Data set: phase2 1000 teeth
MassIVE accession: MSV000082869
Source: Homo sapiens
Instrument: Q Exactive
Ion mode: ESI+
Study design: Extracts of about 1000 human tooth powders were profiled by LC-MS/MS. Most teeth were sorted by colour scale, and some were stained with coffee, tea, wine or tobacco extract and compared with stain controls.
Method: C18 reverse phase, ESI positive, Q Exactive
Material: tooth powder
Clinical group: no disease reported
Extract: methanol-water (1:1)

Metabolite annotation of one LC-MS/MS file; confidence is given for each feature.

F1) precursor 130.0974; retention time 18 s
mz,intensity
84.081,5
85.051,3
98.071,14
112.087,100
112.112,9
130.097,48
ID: The ion is C5H12N3O+. Estimated probability 1.00.
Annotated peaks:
  130.097 C5H12N3O+ precursor
  112.087 C5H10N3+ (H2O lost)
  98.071 C4H8N3+ (CH4O lost)

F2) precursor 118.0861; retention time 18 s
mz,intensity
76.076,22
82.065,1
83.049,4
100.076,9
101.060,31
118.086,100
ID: The ion is C5H12NO2+. Estimated probability 1.00.
Annotated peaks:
  118.086 C5H12NO2+ precursor
  101.060 C5H9O2+ (NH3 lost)
  100.076 C5H10NO+ (H2O lost)
  83.049 C5H7O+ (H2O + NH3 lost)
  82.065 C5H8N+ (2 H2O lost)
  76.076 C3H10NO+ (C2H2O lost)

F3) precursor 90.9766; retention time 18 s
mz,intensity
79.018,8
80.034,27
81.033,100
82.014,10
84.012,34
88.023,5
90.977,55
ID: No confident match or formula.

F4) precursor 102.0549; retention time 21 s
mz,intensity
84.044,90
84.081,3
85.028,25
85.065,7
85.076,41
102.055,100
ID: Likely formula C4H7NO2 ([M+H]+, ion C4H8NO2+). Estimated probability 0.92.
Annotated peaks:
  102.055 C4H8NO2+ precursor
  85.028 C4H5O2+ (NH3 lost)
  84.044 C4H6NO+ (H2O lost)
Structure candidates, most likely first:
  4-aminobut-2-enoic acid, NCC=CC(=O)O as [M+H]+: 0.08
  .gamma.-Amino-.beta.-hydroxybutyric acid, NCC(O)CC(=O)O as [M+H-H2O]+: 0.06
  2-aminocyclopropane-1-carboxylic acid, NC1CC1C(=O)O as [M+H]+: 0.04
  none of these: 0.82

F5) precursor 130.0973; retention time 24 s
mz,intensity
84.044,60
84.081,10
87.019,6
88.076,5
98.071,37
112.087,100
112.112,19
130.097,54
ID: The ion is C5H12N3O+. Estimated probability 1.00.
Annotated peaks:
  130.097 C5H12N3O+ precursor
  112.087 C5H10N3+ (H2O lost)
  98.071 C4H8N3+ (CH4O lost)
  88.076 C4H10NO+ (CH2N2 lost)
  84.044 C4H6NO+ (CH6N2 lost)

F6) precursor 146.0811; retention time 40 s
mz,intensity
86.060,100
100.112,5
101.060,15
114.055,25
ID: Likely formula C6H11NO3 ([M+H]+, ion C6H12NO3+). Estimated probability 0.98.
Annotated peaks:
  114.055 C5H8NO2+ (CH4O lost)
  101.060 C5H9O2+ (CH3NO lost)
  86.060 C4H8NO+ (C2H4O2 lost)

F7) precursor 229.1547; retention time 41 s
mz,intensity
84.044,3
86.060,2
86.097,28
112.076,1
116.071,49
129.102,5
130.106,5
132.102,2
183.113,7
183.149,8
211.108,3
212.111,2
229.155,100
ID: Likely formula C11H20N2O3 ([M+H]+, ion C11H21N2O3+). Likely class: Carboxylic acids and derivatives. Estimated probability 0.97.
Annotated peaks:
  229.155 C11H21N2O3+ precursor
  183.149 C10H19N2O+ (CH2O2 lost)
  183.113 C9H15N2O2+ (C2H6O lost)
  132.102 C6H14NO2+ (C5H7NO lost)
  129.102 C6H13N2O+
  116.071 C5H10NO2+
  86.097 C5H12N+
  84.044 C4H6NO+
Structure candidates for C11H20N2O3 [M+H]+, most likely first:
  Leucylproline, CC(C)CC(N)C(=O)N1CCCC1C(=O)O: 0.05
  Pro-ile, CCC(C)C(NC(=O)C1CCCN1)C(=O)O: 0.04
  H-Ile-Pro-OH, CCC(C)C(N)C(=O)N1CCCC1C(=O)O: 0.04
  none of these: 0.87

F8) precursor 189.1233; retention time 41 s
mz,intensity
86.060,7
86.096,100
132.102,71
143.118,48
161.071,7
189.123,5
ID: Likely formula C8H16N2O3 ([M+H]+, ion C8H17N2O3+). Likely class: Carboxylic acids and derivatives. Estimated probability 0.97.
Annotated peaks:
  189.123 C8H17N2O3+ precursor
  143.118 C7H15N2O+ (CH2O2 lost)
  132.102 C6H14NO2+ (C2H3NO lost)
  86.096 C5H12N+
  86.060 C4H8NO+
Structure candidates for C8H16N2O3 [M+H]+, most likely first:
  Gly-Ile, CCC(C)C(NC(=O)CN)C(=O)O: 0.15
  Gly-Leu, CC(C)CC(NC(=O)CN)C(=O)O: 0.12
  none of these: 0.73

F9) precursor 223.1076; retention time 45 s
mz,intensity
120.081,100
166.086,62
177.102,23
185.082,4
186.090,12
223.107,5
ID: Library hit: Glycyl-L-phenylalanine; C11H14N2O3; [M+H]+; O=C(CN)NC(Cc1ccccc1)C(=O)O. (Carboxylic acids and derivatives).
Annotated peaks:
  223.107 C11H15N2O3+ precursor
  177.102 C10H13N2O+ (CH2O2 lost)
  166.086 C9H12NO2+ (*NC(Cc1ccccc1)C(=O)O)
  120.081 C8H10N+ phenylalanine immonium

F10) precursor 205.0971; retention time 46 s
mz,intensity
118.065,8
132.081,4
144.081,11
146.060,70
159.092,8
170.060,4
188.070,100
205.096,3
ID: C11H12N2O2, seen as [M+H]+. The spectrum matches Tryptophan, NC(Cc1c[nH]c2ccccc12)C(=O)O (MSI level 2). Could also be O=C(O)CNCc1c[nH]c2ccccc12. Class: Organoheterocyclic compounds / Indoles and derivatives.
Annotated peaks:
  205.096 C11H13N2O2+ precursor
  188.070 C11H10NO2+ (NH3 lost)
  170.060 C11H8NO+ (H2O + NH3 lost)
  159.092 C10H11N2+ (CH2O2 lost)
  146.060 C9H8NO+ (C2H5NO lost)
  144.081 C10H10N+ (CH3NO2 lost)
  132.081 C9H10N+ (C2H3NO2 lost)
  118.065 C8H8N+ (C3H5NO2 lost)

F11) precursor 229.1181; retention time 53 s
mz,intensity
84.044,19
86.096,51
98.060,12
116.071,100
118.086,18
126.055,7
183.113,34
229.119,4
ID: Likely formula C10H16N2O4 ([M+H]+, ion C10H17N2O4+). Likely class: Carboxylic acids and derivatives. Estimated probability 0.87.
Annotated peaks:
  229.119 C10H17N2O4+ precursor
  183.113 C9H15N2O2+ (CH2O2 lost)
  126.055 C6H8NO2+
  118.086 C5H12NO2+
  116.071 C5H10NO2+
  98.060 C5H8NO+
  86.096 C5H12N+
  84.044 C4H6NO+
Structure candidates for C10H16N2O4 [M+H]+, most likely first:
  Pyroglutamylvaline, CC(C)C(NC(=O)C1CCC(=O)N1)C(=O)O: 0.23
  Hydroxyprolyl-Proline, O=C(O)C1CCCN1C(=O)C1CC(O)CN1: 0.03
  CC(C)C(N)C(=O)N1C(=O)CCC1C(=O)O: 0.03
  none of these: 0.71

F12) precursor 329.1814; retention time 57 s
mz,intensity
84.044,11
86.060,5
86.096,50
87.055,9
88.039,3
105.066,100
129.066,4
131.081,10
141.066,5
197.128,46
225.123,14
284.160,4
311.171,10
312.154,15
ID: Likely formula C14H24N4O5 ([M+H]+, ion C14H25N4O5+). Estimated probability 0.93.
Annotated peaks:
  312.154 C14H22N3O5+ (NH3 lost)
  311.171 C14H23N4O4+ (H2O lost)
  284.160 C13H22N3O4+ (CH3NO lost)
  225.123 C11H17N2O3+
  197.128 C10H17N2O2+
  141.066 C6H9N2O2+
  131.081 C5H11N2O2+
  129.066 C5H9N2O2+
  105.066 C3H9N2O2+
  87.055 C3H7N2O+
  86.096 C5H12N+
  86.060 C4H8NO+
  84.044 C4H6NO+
Structure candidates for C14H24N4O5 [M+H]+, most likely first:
  CC(C)CC(NC(=O)C1CCC(=O)N1)C(=O)NC(CO)C(N)=O (in silico): 0.19
  none of these: 0.81

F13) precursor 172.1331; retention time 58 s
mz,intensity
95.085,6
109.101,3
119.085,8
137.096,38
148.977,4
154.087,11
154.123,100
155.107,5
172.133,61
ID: [M+H]+, C9H17NO2, NCC1(CC(=O)O)CCCCC1, gabapentin [level 2]. Class: Organic acids and derivatives / Carboxylic acids and derivatives.
Annotated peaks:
  172.133 C9H18NO2+ precursor
  155.107 C9H15O2+ (NH3 lost)
  154.123 C9H16NO+ (H2O lost)
  137.096 C9H13O+ (H2O + NH3 lost)
  119.085 C9H11+ (2 H2O + NH3 lost)
  109.101 C8H13+ (CH5NO2 lost)
  95.085 C7H11+ (C2H7NO2 lost)

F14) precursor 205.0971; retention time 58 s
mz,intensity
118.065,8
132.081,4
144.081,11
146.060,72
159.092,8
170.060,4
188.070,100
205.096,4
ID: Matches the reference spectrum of Tryptophan. Formula C11H12N2O2, ion [M+H]+, structure NC(Cc1c[nH]c2ccccc12)C(=O)O. Ambiguous: O=C(O)CNCc1c[nH]c2ccccc12 fits too. (Organoheterocyclic compounds > Indoles and derivatives).
Annotated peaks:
  205.096 C11H13N2O2+ precursor
  188.070 C11H10NO2+ (NH3 lost)
  170.060 C11H8NO+ (H2O + NH3 lost)
  159.092 C10H11N2+ (CH2O2 lost)
  146.060 C9H8NO+ (C2H5NO lost)
  144.081 C10H10N+ (CH3NO2 lost)
  132.081 C9H10N+ (C2H3NO2 lost)
  118.065 C8H8N+ (C3H5NO2 lost)

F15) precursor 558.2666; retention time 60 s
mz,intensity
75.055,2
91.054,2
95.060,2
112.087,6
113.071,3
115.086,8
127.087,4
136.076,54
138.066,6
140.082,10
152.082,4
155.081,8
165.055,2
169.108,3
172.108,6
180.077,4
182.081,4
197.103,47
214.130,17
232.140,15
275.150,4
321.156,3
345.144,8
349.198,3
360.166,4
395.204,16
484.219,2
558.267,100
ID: Likely formula C26H35N7O7 ([M+H]+, ion C26H36N7O7+). Likely class: Polypeptides. Estimated probability 1.00.
Annotated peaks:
  558.267 C26H36N7O7+ precursor
  484.219 C24H30N5O6+ (C2H6N2O lost)
  395.204 C17H27N6O5+
  360.166 C17H22N5O4+
  349.198 C16H25N6O3+
  345.144 C18H21N2O5+
  321.156 C15H21N4O4+
  232.140 C8H18N5O3+
  214.130 C8H16N5O2+
  197.103 C8H13N4O2+
  182.081 C9H12NO3+
  180.077 C8H10N3O2+
  172.108 C7H14N3O2+
  169.108 C7H13N4O+
  155.081 C7H11N2O2+
  152.082 C7H10N3O+
  140.082 C6H10N3O+
  138.066 C6H8N3O+
  136.076 C8H10NO+
  127.087 C6H11N2O+
  115.086 C5H11N2O+
  113.071 C5H9N2O+
  112.087 C5H10N3+
  75.055 C2H7N2O+
Structure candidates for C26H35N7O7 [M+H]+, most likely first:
  N=C(N)NCCCC(NC(=O)CN)C(=O)NC(Cc1ccc(O)cc1)C(=O)NC(Cc1ccc(O)cc1)C(=O)O (in silico): 0.13
  none of these: 0.87

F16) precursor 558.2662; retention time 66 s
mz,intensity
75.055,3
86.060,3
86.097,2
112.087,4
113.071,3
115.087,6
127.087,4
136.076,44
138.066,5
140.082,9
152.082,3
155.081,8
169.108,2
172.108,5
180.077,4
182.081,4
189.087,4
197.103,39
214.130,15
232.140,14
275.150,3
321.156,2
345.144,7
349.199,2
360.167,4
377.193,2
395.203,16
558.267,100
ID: Likely formula C26H35N7O7 ([M+H]+, ion C26H36N7O7+). Likely class: Polypeptides. Estimated probability 1.00.
Annotated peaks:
  558.267 C26H36N7O7+ precursor
  395.203 C17H27N6O5+
  377.193 C17H25N6O4+
  360.167 C17H22N5O4+
  345.144 C18H21N2O5+
  321.156 C15H21N4O4+
  232.140 C8H18N5O3+
  214.130 C8H16N5O2+
  197.103 C8H13N4O2+
  189.087 C7H13N2O4+
  182.081 C9H12NO3+
  180.077 C8H10N3O2+
  172.108 C7H14N3O2+
  155.081 C7H11N2O2+
  152.082 C7H10N3O+
  140.082 C6H10N3O+
  138.066 C6H8N3O+
  136.076 C8H10NO+
  127.087 C6H11N2O+
  115.087 C5H11N2O+
  113.071 C5H9N2O+
  112.087 C5H10N3+
  86.097 C5H12N+
  86.060 C4H8NO+
  75.055 C2H7N2O+
Structure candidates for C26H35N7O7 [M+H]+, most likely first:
  N=C(N)NCCCC(NC(=O)CN)C(=O)NC(Cc1ccc(O)cc1)C(=O)NC(Cc1ccc(O)cc1)C(=O)O (in silico): 0.13
  none of these: 0.87

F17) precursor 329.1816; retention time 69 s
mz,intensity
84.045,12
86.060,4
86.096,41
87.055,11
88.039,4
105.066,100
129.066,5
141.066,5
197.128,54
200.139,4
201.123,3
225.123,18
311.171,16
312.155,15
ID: Likely formula C14H24N4O5 ([M+H]+, ion C14H25N4O5+). Estimated probability 0.93.
Annotated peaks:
  312.155 C14H22N3O5+ (NH3 lost)
  311.171 C14H23N4O4+ (H2O lost)
  225.123 C11H17N2O3+
  200.139 C9H18N3O2+
  197.128 C10H17N2O2+
  141.066 C6H9N2O2+
  129.066 C5H9N2O2+
  105.066 C3H9N2O2+
  87.055 C3H7N2O+
  86.096 C5H12N+
  84.045 C4H6NO+
Structure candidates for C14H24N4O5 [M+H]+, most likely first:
  CC(C)CC(NC(=O)C1CCC(=O)N1)C(=O)NC(CO)C(N)=O (in silico): 0.19
  none of these: 0.81

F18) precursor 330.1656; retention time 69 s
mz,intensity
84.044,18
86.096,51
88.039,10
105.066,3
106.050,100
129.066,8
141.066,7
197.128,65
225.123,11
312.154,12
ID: The ion is C14H24N3O6+. Likely class: Carboxylic acids and derivatives. Estimated probability 1.00.
Annotated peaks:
  312.154 C14H22N3O5+ (H2O lost)
  225.123 C11H17N2O3+
  197.128 C10H17N2O2+
  141.066 C6H9N2O2+
  129.066 C5H9N2O2+
  106.050 C3H8NO3+
  88.039 C3H6NO2+
  86.096 C5H12N+
  84.044 C4H6NO+
Structure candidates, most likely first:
  Glu-Leu-Ser, CC(C)CC(NC(=O)C(N)CCC(=O)O)C(=O)NC(CO)C(=O)O as [M+H-H2O]+: 0.12
  CC(C)CC(NC(=O)C1CCC(=O)N1)C(=O)NC(CO)C(=O)O as [M+H]+ (in silico): 0.07
  Glu-Ile-Ser, CCC(C)C(NC(=O)C(N)CCC(=O)O)C(=O)NC(CO)C(=O)O as [M+H-H2O]+: 0.04
  none of these: 0.77

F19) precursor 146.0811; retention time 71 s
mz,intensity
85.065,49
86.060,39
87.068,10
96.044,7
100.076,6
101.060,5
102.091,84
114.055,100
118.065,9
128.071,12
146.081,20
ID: Likely formula C6H11NO3 ([M+H]+, ion C6H12NO3+). Estimated probability 0.91.
Annotated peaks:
  146.081 C6H12NO3+ precursor
  128.071 C6H10NO2+ (H2O lost)
  114.055 C5H8NO2+ (CH4O lost)
  102.091 C5H12NO+ (CO2 lost)
  101.060 C5H9O2+ (CH3NO lost)
  100.076 C5H10NO+ (CH2O2 lost)
  96.044 C5H6NO+ (CH6O2 lost)
  86.060 C4H8NO+ (C2H4O2 lost)
  85.065 C5H9O+ (CH3NO2 lost)

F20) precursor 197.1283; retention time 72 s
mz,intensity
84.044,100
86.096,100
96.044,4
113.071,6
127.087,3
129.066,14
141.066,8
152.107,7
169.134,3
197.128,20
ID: The ion is C10H17N2O2+. Likely class: Carboxylic acids and derivatives. Estimated probability 0.93.
Annotated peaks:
  197.128 C10H17N2O2+ precursor
  152.107 C9H14NO+ (CH3NO lost)
  141.066 C6H9N2O2+ (C4H8 lost)
  129.066 C5H9N2O2+ (C5H8 lost)
  113.071 C5H9N2O+ (C5H8O lost)
  86.096 C5H12N+
  84.044 C4H6NO+
